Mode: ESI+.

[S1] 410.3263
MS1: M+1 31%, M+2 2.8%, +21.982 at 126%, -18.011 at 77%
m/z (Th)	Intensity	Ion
69.0701	10	C5H9+
81.0697	13	C6H9+
84.0808	51	C5H10N+
86.0964	98	C5H12N+
95.0856	12	C7H11+
105.0699	9	C8H9+
109.1011	10	C8H13+
117.0698	12	C9H9+
121.1011	10	C9H13+
132.1020	100	C6H14NO2+
147.1164	11	C11H15+
150.0584	10
261.2202	8	C18H29O+
346.3101	10	C23H40NO+
ID: Ion C24H44NO4+, likely [M+H]+ of C24H43NO4; structure open. Likely class: Carboxylic acids and derivatives. Eluted at 4.7 min. CE 30.

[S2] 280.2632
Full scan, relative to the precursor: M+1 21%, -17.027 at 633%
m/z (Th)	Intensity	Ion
67.0543	56	C5H7+
69.0699	54	C5H9+
81.0699	87	C6H9+
83.0855	48	C6H11+
93.0698	26	C7H9+
95.0855	100	C7H11+
97.1011	40	C7H13+
109.1012	55	C8H13+
121.1012	31	C9H13+
123.1170	35	C9H15+
245.2263	58	C18H29+
261.2215	25
263.2367	51	C18H31O+
280.2649	34	C18H34NO+ (precursor)
ID: Composition C18H34NO+; not identified further. Likely class: Fatty Acyls. Eluted at 4.7 min. CE 30.

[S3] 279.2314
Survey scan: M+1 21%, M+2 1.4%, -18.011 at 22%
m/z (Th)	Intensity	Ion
67.0543	46	C5H7+
69.0699	30	C5H9+
71.0856	23	C5H11+
81.0699	70	C6H9+
93.0699	21	C7H9+
95.0855	64	C7H11+
99.0805	16	C6H11O+
107.0855	17	C8H11+
109.1012	43	C8H13+
121.1012	25	C9H13+
123.1169	23	C9H15+
135.1169	20	C10H15+
261.2214	23	C18H29O+
279.2320	100	C18H31O2+ (precursor)
ID: Composition C18H31O2+; not identified further. Likely class: Fatty Acyls. Eluted at 4.8 min. CE 30.

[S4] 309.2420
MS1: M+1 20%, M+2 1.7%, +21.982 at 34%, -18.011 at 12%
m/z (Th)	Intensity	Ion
67.0542	54	C5H7+
69.0699	56	C5H9+
81.0699	77	C6H9+
83.0855	56	C6H11+
93.0698	41	C7H9+
95.0854	88	C7H11+
97.1011	48	C7H13+
107.0855	37	C8H11+
109.1011	64	C8H13+
121.1012	53	C9H13+
135.1168	36	C10H15+
245.2264	76	C18H29+
263.2368	67	C18H31O+
277.2162	100	C18H29O2+
ID: Composition C19H33O3+; not identified further. Likely class: Fatty Acyls. Eluted at 4.8 min. CE 30.

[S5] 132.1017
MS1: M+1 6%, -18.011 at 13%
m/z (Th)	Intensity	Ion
44.0495	1
69.0699	1
86.0964	100	C5H12N+
87.0997	4
105.0698	2
132.1019	13	C6H14NO2+ (precursor)
ID: Ion C6H14NO2+, likely [M+H]+ of C6H13NO2; structure open. Likely class: Carboxylic acids and derivatives. Eluted at 4.7 min. CE 30.
Candidates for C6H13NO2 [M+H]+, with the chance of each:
Leucine, CC(C)CC(N)C(=O)O: 0.40
Isoleucine, CCC(C)C(N)C(=O)O: 0.08
none of these: 0.52

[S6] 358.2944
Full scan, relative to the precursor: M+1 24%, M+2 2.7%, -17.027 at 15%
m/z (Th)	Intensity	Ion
60.0444	80	C2H6NO+
81.0698	16	C6H9+
95.0854	15	C7H11+
102.0548	18	C4H8NO2+
119.0855	11	C9H11+
133.1014	10	C10H13+
262.2529	53	C18H32N+
280.2637	45	C18H34NO+
298.2740	15	C18H36NO2+
322.2736	24	C20H36NO2+
340.2846	100	C20H38NO3+
341.2088	18
341.2870	12
358.2994	13
ID: Composition C20H40NO4+; not identified further. Eluted at 4.7 min. CE 30.

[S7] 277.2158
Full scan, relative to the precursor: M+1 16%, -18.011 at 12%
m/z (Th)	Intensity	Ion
67.0543	14	C5H7+
79.0542	15	C6H7+
81.0698	21	C6H9+
93.0698	29	C7H9+
95.0855	21	C7H11+
107.0855	21	C8H11+
109.1010	10	C8H13+
121.1011	28	C9H13+
133.1012	11	C10H13+
135.1168	29	C10H15+
137.0597	8	C8H9O2+
149.1325	16	C11H17+
259.2056	14	C18H27O+
277.2159	100	C18H29O2+ (precursor)
ID: Composition C18H29O2+; not identified further. Possibly formed in the source. Eluted at 4.8 min. CE 30.

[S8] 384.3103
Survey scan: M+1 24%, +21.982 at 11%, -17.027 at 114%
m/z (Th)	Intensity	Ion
67.0545	35	C5H7+
81.0699	71	C6H9+
84.0810	40
91.0542	100	C7H7+
93.0700	38	C7H9+
95.0854	77	C7H11+
105.0698	74	C8H9+
109.1012	59	C8H13+
111.0442	37	C6H7O2+
135.1168	34	C10H15+
137.0599	46	C8H9O2+
181.1226	77	C11H17O2+
277.1799	42
350.2785	49
ID: Ion formula probably C22H42NO4+. Eluted at 4.7 min. CE 30.

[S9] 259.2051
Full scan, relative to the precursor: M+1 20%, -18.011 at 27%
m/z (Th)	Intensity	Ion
105.0698	20	C8H9+
119.0854	15	C9H11+
131.0855	14	C10H11+
133.1011	23	C10H13+
145.1012	18	C11H13+
147.1169	21	C11H15+
159.1169	40	C12H15+
161.1325	16	C12H17+
171.1167	14	C13H15+
173.1325	28	C13H17+
185.1325	18	C14H17+
199.1483	13	C15H19+
241.1950	33	C18H25+
259.2056	100	C18H27O+ (precursor)
ID: Composition C18H27O+; not identified further. Eluted at 4.8 min. CE 30.

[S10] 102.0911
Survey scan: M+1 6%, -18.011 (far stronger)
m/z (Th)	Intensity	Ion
41.0386	4	C3H5+
42.0339	6	C2H4N+
43.0543	5	C3H7+
44.0495	2
45.0335	2
56.0495	5	C3H6N+
57.0699	7	C4H9+
58.0651	27	C3H8N+
59.0603	4
60.0444	34	C2H6NO+
60.0808	8	C3H10N+
84.0807	70	C5H10N+
85.0648	8	C5H9O+
102.0913	100	C5H12NO+ (precursor)
ID: Composition C5H12NO+; not identified further. Eluted at 4.7 min. CE 30.

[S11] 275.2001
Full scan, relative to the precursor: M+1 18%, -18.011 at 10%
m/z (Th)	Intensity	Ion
57.0335	7	C3H5O+
81.0699	6	C6H9+
91.0542	8	C7H7+
105.0699	14	C8H9+
107.0855	6	C8H11+
119.0855	15	C9H11+
133.1012	21	C10H13+
145.1012	6	C11H13+
147.1169	16	C11H15+
159.1167	7	C12H15+
203.1432	6	C14H19O+
219.1744	30	C15H23O+
257.1901	8	C18H25O+
275.2006	100	C18H27O2+ (precursor)
ID: Composition C18H27O2+; not identified further. Likely class: Fatty Acyls. Possibly formed in the source. Eluted at 4.8 min. CE 30.

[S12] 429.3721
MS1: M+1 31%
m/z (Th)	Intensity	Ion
57.0699	14	C4H9+
71.0855	11	C5H11+
85.1012	6	C6H13+
95.0854	5	C7H11+
149.0962	9	C10H13O+
163.1118	19	C11H15O+
165.0909	100	C10H13O2+
166.0942	5
175.1118	6	C12H15O+
177.0911	10	C11H13O2+
191.1066	11	C12H15O2+
205.1222	13	C13H17O2+
219.1381	8	C14H19O2+
429.3735	70	C29H49O2+ (precursor)
ID: Composition C29H49O2+; not identified further. Likely class: Prenol lipids. Eluted at 4.8 min. CE 30.
Candidates, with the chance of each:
Cc1c(C)c2c(c(C)c1O)C=CC(C)(CCCC(C)CCCC(C)CCCC(C)C)O2 as [M+H]+: 0.12
Tocopherylquinone, CC1=C(C)C(=O)C(CCC(C)(O)CCCC(C)CCCC(C)CCCC(C)C)=C(C)C1=O as [M+H-H2O]+: 0.09
Cc1c(C)c2c(c(C)c1O)CCC(C)(CCCC(C)CCCC(C)CCCC(C)(C)O)O2 as [M+H-H2O]+: 0.04
13-hydroxy-alpha-tocopherol, Cc1c(C)c2c(c(C)c1O)CCC(C)(CCCC(C)CCCC(C)CCCC(C)CO)O2 as [M+H-H2O]+: 0.03
none of these: 0.72

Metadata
Sample origin: Medicago sativa (alfalfa silage)
MS platform: Thermo Orbitrap Exploris 120
Run details: treatment: Lactiplantibacillus plantarum BX62 inoculation; method: positive mode; material: alfalfa silage; factor: BX62 inoculation; sample source: BX62 Silage; chromatography: Reversed phase; Phenomenex Kinetex HILIC (50 x 2.1 mm, 2.6 μm)
Data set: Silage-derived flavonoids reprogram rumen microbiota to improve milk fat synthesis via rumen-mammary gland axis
